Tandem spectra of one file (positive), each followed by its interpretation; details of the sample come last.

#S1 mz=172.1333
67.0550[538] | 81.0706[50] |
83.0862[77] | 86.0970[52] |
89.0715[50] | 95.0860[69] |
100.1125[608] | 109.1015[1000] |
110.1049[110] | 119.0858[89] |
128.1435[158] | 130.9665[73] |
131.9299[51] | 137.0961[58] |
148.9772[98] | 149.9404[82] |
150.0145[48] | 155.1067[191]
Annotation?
The ion is C9H18NO2+. Estimated probability 1.00. Observed at 5.7 min.
Fragment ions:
- 155.1067 C9H15O2+ (NH3 lost)
- 137.0961 C9H13O+ (H2O + NH3 lost)
- 119.0858 C9H11+ (2 H2O + NH3 lost)
- 109.1015 C8H13+ (CH5NO2 lost)
- 95.0860 C7H11+ (C2H7NO2 lost)
- 83.0862 C6H11+ (C3H7NO2 lost)
- 81.0706 C6H9+ (C3H9NO2 lost)
- 67.0550 C5H7+ (C4H11NO2 lost)

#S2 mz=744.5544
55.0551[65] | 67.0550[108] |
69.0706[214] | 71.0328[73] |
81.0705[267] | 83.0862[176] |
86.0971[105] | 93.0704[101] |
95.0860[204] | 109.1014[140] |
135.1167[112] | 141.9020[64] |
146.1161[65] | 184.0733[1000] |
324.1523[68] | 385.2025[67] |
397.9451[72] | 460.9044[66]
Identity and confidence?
The ion is C41H79NO8P+. Estimated probability 0.99. Observed at 5.8 min.
Fragment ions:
- 385.2025 C23H29O5+
- 184.0733 C5H15NO4P+
- 135.1167 C10H15+
- 109.1014 C8H13+
- 95.0860 C7H11+
- 93.0704 C7H9+
- 86.0971 C5H12N+
- 83.0862 C6H11+
- 81.0705 C6H9+
- 69.0706 C5H9+
- 67.0550 C5H7+
- 55.0551 C4H7+

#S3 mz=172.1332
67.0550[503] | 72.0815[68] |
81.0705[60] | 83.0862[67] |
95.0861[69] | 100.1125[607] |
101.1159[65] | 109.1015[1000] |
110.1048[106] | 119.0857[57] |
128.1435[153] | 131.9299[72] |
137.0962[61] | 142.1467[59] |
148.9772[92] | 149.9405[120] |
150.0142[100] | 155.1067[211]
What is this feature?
The ion is C9H18NO2+. Estimated probability 1.00. Observed at 5.2 min.
Fragment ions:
- 155.1067 C9H15O2+ (NH3 lost)
- 137.0962 C9H13O+ (H2O + NH3 lost)
- 119.0857 C9H11+ (2 H2O + NH3 lost)
- 109.1015 C8H13+ (CH5NO2 lost)
- 95.0861 C7H11+ (C2H7NO2 lost)
- 83.0862 C6H11+ (C3H7NO2 lost)
- 81.0705 C6H9+ (C3H9NO2 lost)
- 67.0550 C5H7+ (C4H11NO2 lost)

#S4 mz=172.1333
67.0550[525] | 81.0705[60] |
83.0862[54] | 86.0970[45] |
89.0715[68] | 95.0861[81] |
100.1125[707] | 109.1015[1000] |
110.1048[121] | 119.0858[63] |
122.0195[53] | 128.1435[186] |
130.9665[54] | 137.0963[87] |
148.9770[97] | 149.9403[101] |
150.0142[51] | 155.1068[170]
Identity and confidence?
The ion is C9H18NO2+. Estimated probability 1.00. Observed at 5.9 min.
Fragment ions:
- 155.1068 C9H15O2+ (NH3 lost)
- 137.0963 C9H13O+ (H2O + NH3 lost)
- 119.0858 C9H11+ (2 H2O + NH3 lost)
- 109.1015 C8H13+ (CH5NO2 lost)
- 95.0861 C7H11+ (C2H7NO2 lost)
- 83.0862 C6H11+ (C3H7NO2 lost)
- 81.0705 C6H9+ (C3H9NO2 lost)
- 67.0550 C5H7+ (C4H11NO2 lost)

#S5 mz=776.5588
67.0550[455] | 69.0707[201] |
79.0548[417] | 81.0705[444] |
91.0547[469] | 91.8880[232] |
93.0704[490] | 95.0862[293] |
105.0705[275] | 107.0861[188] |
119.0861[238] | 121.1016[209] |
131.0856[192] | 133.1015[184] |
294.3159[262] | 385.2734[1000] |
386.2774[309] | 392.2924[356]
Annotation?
The ion is C45H79NO7P+. Likely class: Glycerophospholipids. Estimated probability 0.99. Observed at 5.9 min.
Fragment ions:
- 392.2924 C20H43NO4P+
- 385.2734 C18H42O6P+
- 294.3159 C20H40N+
- 133.1015 C10H13+
- 131.0856 C10H11+
- 121.1016 C9H13+
- 119.0861 C9H11+
- 107.0861 C8H11+
- 105.0705 C8H9+
- 95.0862 C7H11+
- 93.0704 C7H9+
- 91.0547 C7H7+
- 81.0705 C6H9+
- 79.0548 C6H7+
- 69.0707 C5H9+
- 67.0550 C5H7+

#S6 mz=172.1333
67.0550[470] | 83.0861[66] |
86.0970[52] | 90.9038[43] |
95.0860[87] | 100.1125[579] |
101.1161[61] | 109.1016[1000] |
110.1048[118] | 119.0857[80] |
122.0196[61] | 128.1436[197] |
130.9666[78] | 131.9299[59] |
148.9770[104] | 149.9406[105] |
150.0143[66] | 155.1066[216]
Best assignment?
The ion is C9H18NO2+. Estimated probability 1.00. Observed at 5.5 min.
Fragment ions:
- 155.1066 C9H15O2+ (NH3 lost)
- 119.0857 C9H11+ (2 H2O + NH3 lost)
- 109.1016 C8H13+ (CH5NO2 lost)
- 95.0860 C7H11+ (C2H7NO2 lost)
- 83.0861 C6H11+ (C3H7NO2 lost)
- 67.0550 C5H7+ (C4H11NO2 lost)

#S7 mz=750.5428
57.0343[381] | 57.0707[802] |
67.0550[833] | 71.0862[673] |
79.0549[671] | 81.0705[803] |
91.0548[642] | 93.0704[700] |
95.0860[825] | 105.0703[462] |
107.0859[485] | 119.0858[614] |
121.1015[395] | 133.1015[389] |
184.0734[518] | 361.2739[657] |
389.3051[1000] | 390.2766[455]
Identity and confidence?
The ion is C43H77NO7P+. Likely class: Glycerophospholipids. Estimated probability 0.96. Observed at 6.7 min.
Fragment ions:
- 390.2766 C20H41NO4P+
- 389.3051 C25H41O3+
- 361.2739 C23H37O3+
- 184.0734 C5H15NO4P+
- 133.1015 C10H13+
- 121.1015 C9H13+
- 119.0858 C9H11+
- 107.0859 C8H11+
- 105.0703 C8H9+
- 95.0860 C7H11+
- 93.0704 C7H9+
- 91.0548 C7H7+
- 81.0705 C6H9+
- 79.0549 C6H7+
- 71.0862 C5H11+
- 67.0550 C5H7+
- 57.0707 C4H9+
- 57.0343 C3H5O+

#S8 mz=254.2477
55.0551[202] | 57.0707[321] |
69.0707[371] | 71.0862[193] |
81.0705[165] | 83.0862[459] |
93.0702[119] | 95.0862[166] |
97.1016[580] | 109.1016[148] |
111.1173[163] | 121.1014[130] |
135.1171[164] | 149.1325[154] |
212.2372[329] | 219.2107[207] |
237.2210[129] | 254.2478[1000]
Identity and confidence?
The ion is C16H32NO+. Estimated probability 1.00. Observed at 6.2 min.
Fragment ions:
- 254.2478 C16H32NO+ (precursor)
- 219.2107 C16H27+ (H2O + NH3 lost)
- 212.2372 C14H30N+ (C2H2O lost)
- 135.1171 C10H15+ (C6H17NO lost)
- 121.1014 C9H13+ (C7H19NO lost)
- 111.1173 C8H15+ (C8H17NO lost)
- 109.1016 C8H13+ (C8H19NO lost)
- 97.1016 C7H13+ (C9H19NO lost)
- 95.0862 C7H11+ (C9H21NO lost)
- 93.0702 C7H9+ (C9H23NO lost)
- 83.0862 C6H11+ (C10H21NO lost)
- 81.0705 C6H9+ (C10H23NO lost)
- 71.0862 C5H11+ (C11H21NO lost)
- 69.0707 C5H9+ (C11H23NO lost)
- 57.0707 C4H9+ (C12H23NO lost)
- 55.0551 C4H7+ (C12H25NO lost)

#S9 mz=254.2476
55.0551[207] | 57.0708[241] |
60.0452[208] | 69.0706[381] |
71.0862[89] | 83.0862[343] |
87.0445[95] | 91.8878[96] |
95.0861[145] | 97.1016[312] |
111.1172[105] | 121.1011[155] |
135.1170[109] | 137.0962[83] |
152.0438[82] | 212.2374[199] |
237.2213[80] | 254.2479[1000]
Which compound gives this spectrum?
The ion is C16H32NO+. Estimated probability 1.00. Observed at 6.4 min.
Fragment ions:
- 254.2479 C16H32NO+ (precursor)
- 237.2213 C16H29O+ (NH3 lost)
- 212.2374 C14H30N+ (C2H2O lost)
- 137.0962 C9H13O+ (C7H19N lost)
- 135.1170 C10H15+ (C6H17NO lost)
- 121.1011 C9H13+ (C7H19NO lost)
- 111.1172 C8H15+ (C8H17NO lost)
- 97.1016 C7H13+ (C9H19NO lost)
- 95.0861 C7H11+ (C9H21NO lost)
- 83.0862 C6H11+ (C10H21NO lost)
- 71.0862 C5H11+ (C11H21NO lost)
- 69.0706 C5H9+ (C11H23NO lost)
- 60.0452 C2H6NO+ (C14H26 lost)
- 57.0708 C4H9+ (C12H23NO lost)
- 55.0551 C4H7+ (C12H25NO lost)

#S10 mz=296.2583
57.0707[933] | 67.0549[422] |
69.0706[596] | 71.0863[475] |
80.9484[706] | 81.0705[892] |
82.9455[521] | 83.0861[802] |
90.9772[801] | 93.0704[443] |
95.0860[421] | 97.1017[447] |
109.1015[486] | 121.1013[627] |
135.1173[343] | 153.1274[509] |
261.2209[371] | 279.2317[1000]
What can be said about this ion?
The ion is C18H34NO2+. Estimated probability 1.00. Observed at 6.1 min.
Fragment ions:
- 279.2317 C18H31O2+ (NH3 lost)
- 153.1274 C10H17O+ (C8H17NO lost)
- 135.1173 C10H15+ (C8H19NO2 lost)
- 121.1013 C9H13+ (C9H21NO2 lost)
- 109.1015 C8H13+ (C10H21NO2 lost)
- 97.1017 C7H13+ (C11H21NO2 lost)
- 95.0860 C7H11+
- 93.0704 C7H9+
- 83.0861 C6H11+
- 81.0705 C6H9+
- 71.0863 C5H11+
- 69.0706 C5H9+
- 67.0549 C5H7+
- 57.0707 C4H9+

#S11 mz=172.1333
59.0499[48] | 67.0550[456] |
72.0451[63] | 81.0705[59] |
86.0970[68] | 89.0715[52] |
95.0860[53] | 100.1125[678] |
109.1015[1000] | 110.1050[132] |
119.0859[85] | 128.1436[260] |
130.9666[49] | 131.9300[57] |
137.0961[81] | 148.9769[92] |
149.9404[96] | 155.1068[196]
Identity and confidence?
The ion is C9H18NO2+. Estimated probability 1.00. Observed at 6.2 min.
Fragment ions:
- 155.1068 C9H15O2+ (NH3 lost)
- 137.0961 C9H13O+ (H2O + NH3 lost)
- 119.0859 C9H11+ (2 H2O + NH3 lost)
- 109.1015 C8H13+ (CH5NO2 lost)
- 95.0860 C7H11+ (C2H7NO2 lost)
- 81.0705 C6H9+ (C3H9NO2 lost)
- 67.0550 C5H7+ (C4H11NO2 lost)
- 59.0499 C3H7O+ (C6H11NO lost)

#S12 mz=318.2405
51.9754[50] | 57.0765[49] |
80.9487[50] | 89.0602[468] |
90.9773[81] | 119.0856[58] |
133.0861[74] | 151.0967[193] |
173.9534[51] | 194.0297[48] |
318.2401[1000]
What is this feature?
The ion is C18H33NNaO2+. This ion alone may not settle the call. Estimated probability 0.92. Observed at 6.0 min.
Fragment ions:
- 318.2401 C18H33NNaO2+ (precursor)
- 119.0856 C9H11+ (C9H22NNaO2 lost)

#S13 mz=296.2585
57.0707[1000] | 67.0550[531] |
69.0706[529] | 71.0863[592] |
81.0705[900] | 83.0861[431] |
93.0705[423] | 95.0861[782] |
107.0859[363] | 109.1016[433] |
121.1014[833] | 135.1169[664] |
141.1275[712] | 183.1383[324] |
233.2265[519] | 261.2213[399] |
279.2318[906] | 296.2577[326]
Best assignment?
The ion is C18H34NO2+. Estimated probability 1.00. Observed at 5.6 min.
Fragment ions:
- 296.2577 C18H34NO2+ (precursor)
- 279.2318 C18H31O2+ (NH3 lost)
- 261.2213 C18H29O+ (H2O + NH3 lost)
- 233.2265 C17H29+ (CH5NO2 lost)
- 183.1383 C11H19O2+ (C7H15N lost)
- 141.1275 C9H17O+ (C9H17NO lost)
- 135.1169 C10H15+ (C8H19NO2 lost)
- 121.1014 C9H13+ (C9H21NO2 lost)
- 109.1016 C8H13+ (C10H21NO2 lost)
- 107.0859 C8H11+ (C10H23NO2 lost)
- 95.0861 C7H11+
- 93.0705 C7H9+
- 83.0861 C6H11+
- 81.0705 C6H9+
- 71.0863 C5H11+
- 69.0706 C5H9+
- 67.0550 C5H7+
- 57.0707 C4H9+

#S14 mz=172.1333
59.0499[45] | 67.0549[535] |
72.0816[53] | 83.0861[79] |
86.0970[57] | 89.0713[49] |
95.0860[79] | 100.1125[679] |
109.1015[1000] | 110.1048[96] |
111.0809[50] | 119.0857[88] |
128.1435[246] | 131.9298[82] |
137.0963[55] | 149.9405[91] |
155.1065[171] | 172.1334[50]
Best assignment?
The ion is C9H18NO2+. Estimated probability 1.00. Observed at 6.4 min.
Fragment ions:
- 172.1334 C9H18NO2+ (precursor)
- 155.1065 C9H15O2+ (NH3 lost)
- 137.0963 C9H13O+ (H2O + NH3 lost)
- 119.0857 C9H11+ (2 H2O + NH3 lost)
- 111.0809 C7H11O+ (C2H7NO lost)
- 109.1015 C8H13+ (CH5NO2 lost)
- 95.0860 C7H11+ (C2H7NO2 lost)
- 83.0861 C6H11+ (C3H7NO2 lost)
- 67.0549 C5H7+ (C4H11NO2 lost)
- 59.0499 C3H7O+ (C6H11NO lost)

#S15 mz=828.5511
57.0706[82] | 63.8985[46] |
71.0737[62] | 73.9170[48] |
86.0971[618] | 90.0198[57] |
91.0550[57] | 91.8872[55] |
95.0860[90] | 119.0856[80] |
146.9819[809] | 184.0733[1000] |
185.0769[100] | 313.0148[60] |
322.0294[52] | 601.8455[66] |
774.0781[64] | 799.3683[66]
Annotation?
The ion is C46H80NNaO8P+. Likely class: Glycerophospholipids. This ion alone may not settle the call. Estimated probability 0.90. Observed at 6.2 min.
Fragment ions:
- 146.9819 C2H5NaO4P+
- 119.0856 C9H11+
- 95.0860 C7H11+
- 91.0550 C7H7+
- 90.0198 C2H4NO3+
- 86.0971 C5H12N+
- 57.0706 C4H9+

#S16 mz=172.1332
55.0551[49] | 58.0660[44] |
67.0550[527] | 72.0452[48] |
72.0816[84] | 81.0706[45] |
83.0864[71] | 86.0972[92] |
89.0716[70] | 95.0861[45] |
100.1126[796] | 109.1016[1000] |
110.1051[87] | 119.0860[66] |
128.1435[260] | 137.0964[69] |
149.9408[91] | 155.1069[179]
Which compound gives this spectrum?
The ion is C9H18NO2+. Estimated probability 1.00. Observed at 6.6 min.
Fragment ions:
- 155.1069 C9H15O2+ (NH3 lost)
- 137.0964 C9H13O+ (H2O + NH3 lost)
- 119.0860 C9H11+ (2 H2O + NH3 lost)
- 109.1016 C8H13+ (CH5NO2 lost)
- 95.0861 C7H11+ (C2H7NO2 lost)
- 83.0864 C6H11+ (C3H7NO2 lost)
- 81.0706 C6H9+ (C3H9NO2 lost)
- 67.0550 C5H7+ (C4H11NO2 lost)
- 55.0551 C4H7+ (C5H11NO2 lost)

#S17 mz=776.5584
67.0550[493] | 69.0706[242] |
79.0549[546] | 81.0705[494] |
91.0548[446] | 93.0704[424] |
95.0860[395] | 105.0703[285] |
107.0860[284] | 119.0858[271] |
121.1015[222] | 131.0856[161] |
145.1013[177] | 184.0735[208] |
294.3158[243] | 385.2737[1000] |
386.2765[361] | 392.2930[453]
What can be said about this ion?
The ion is C45H79NO7P+. Estimated probability 0.99. Observed at 6.0 min.
Fragment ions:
- 392.2930 C20H43NO4P+
- 294.3158 C20H40N+
- 184.0735 C5H15NO4P+
- 145.1013 C11H13+
- 131.0856 C10H11+
- 121.1015 C9H13+
- 119.0858 C9H11+
- 107.0860 C8H11+
- 105.0703 C8H9+
- 95.0860 C7H11+
- 93.0704 C7H9+
- 91.0548 C7H7+
- 81.0705 C6H9+
- 79.0549 C6H7+
- 69.0706 C5H9+
- 67.0550 C5H7+

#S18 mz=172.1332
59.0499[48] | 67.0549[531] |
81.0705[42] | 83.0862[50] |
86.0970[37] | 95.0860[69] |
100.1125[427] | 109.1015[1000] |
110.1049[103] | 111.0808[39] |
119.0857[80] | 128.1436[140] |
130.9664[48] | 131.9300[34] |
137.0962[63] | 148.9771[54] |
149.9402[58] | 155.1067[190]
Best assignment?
The ion is C9H18NO2+. Estimated probability 1.00. Observed at 6.1 min.
Fragment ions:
- 155.1067 C9H15O2+ (NH3 lost)
- 137.0962 C9H13O+ (H2O + NH3 lost)
- 119.0857 C9H11+ (2 H2O + NH3 lost)
- 109.1015 C8H13+ (CH5NO2 lost)
- 95.0860 C7H11+ (C2H7NO2 lost)
- 83.0862 C6H11+ (C3H7NO2 lost)
- 81.0705 C6H9+ (C3H9NO2 lost)
- 67.0549 C5H7+ (C4H11NO2 lost)
- 59.0499 C3H7O+ (C6H11NO lost)

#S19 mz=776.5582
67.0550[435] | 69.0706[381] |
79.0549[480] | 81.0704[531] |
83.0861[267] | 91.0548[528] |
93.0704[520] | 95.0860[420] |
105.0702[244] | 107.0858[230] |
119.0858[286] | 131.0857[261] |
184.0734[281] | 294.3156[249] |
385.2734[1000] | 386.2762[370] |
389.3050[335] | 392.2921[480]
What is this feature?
The ion is C45H79NO7P+. Likely class: Glycerophospholipids. Estimated probability 0.99. Observed at 6.6 min.
Fragment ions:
- 392.2921 C24H40O4+•
- 389.3050 C25H41O3+
- 385.2734 C18H42O6P+
- 294.3156 C20H40N+
- 184.0734 C5H15NO4P+
- 131.0857 C10H11+
- 119.0858 C9H11+
- 107.0858 C8H11+
- 105.0702 C8H9+
- 95.0860 C7H11+
- 93.0704 C7H9+
- 91.0548 C7H7+
- 83.0861 C6H11+
- 81.0704 C6H9+
- 79.0549 C6H7+
- 69.0706 C5H9+
- 67.0550 C5H7+

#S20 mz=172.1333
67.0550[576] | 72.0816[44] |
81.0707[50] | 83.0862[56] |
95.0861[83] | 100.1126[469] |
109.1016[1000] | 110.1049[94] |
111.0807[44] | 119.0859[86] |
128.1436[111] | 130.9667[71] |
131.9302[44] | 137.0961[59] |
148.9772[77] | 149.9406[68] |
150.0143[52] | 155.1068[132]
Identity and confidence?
The ion is C9H18NO2+. Estimated probability 1.00. Observed at 5.3 min.
Fragment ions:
- 155.1068 C9H15O2+ (NH3 lost)
- 137.0961 C9H13O+ (H2O + NH3 lost)
- 119.0859 C9H11+ (2 H2O + NH3 lost)
- 111.0807 C7H11O+ (C2H7NO lost)
- 109.1016 C8H13+ (CH5NO2 lost)
- 95.0861 C7H11+ (C2H7NO2 lost)
- 83.0862 C6H11+ (C3H7NO2 lost)
- 81.0707 C6H9+ (C3H9NO2 lost)
- 67.0550 C5H7+ (C4H11NO2 lost)

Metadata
Mass spectrometer: Q Exactive
Study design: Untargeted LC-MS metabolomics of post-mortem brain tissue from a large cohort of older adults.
Run type: blank
Title: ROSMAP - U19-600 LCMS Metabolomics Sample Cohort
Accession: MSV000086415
